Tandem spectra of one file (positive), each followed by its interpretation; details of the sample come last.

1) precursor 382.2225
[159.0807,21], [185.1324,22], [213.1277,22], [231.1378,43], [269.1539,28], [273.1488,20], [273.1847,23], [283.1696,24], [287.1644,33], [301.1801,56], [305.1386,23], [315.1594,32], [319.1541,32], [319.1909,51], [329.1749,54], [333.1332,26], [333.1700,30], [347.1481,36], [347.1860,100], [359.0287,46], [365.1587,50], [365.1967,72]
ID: C20H32NO6+; most likely C20H28O6 as [M+NH4]+. No structure assigned. Elutes at 8.1 min.

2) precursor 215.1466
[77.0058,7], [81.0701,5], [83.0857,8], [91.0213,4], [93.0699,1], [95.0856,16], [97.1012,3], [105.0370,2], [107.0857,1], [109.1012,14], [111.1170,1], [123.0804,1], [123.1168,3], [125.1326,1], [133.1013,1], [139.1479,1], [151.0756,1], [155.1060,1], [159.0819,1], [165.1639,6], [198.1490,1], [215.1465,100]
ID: C12H23OS+; most likely C12H22OS as [M+H]+. No structure assigned. Elutes at 8.1 min.

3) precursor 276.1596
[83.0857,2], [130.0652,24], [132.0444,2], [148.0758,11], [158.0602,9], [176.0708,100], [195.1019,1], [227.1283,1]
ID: The ion is C16H22NO3+. Elutes at 8.1 min.
Candidates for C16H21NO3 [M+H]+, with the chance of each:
  O=C(Cc1c[nH]c2ccccc12)OCCCCCCO (in silico) 0.20
  other 0.80

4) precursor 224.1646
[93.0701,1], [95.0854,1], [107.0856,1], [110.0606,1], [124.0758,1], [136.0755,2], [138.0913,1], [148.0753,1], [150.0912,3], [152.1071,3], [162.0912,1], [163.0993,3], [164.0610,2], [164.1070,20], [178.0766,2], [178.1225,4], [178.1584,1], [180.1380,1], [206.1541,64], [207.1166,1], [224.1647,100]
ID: C13H22NO2+; most likely C13H21NO2 as [M+H]+. No structure assigned. Elutes at 8.1 min.

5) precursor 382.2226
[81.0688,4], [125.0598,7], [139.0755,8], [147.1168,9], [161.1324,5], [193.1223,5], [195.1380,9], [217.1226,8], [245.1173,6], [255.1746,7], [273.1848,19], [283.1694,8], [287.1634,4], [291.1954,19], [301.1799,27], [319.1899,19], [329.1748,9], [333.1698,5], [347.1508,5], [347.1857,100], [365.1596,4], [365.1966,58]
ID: C20H32NO6+; most likely C20H28O6 as [M+NH4]+. No structure assigned. Elutes at 8.2 min.

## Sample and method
Source given for the study: environmental samples
Mass spectrometer: Q Exactive
Study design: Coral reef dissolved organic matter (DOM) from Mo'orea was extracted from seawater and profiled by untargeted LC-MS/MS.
Setting: coral reef, Mo'orea
Method: Q Exactive LC-MS/MS, PPL extract
Material: seawater DOM (PPL extract)
Dataset: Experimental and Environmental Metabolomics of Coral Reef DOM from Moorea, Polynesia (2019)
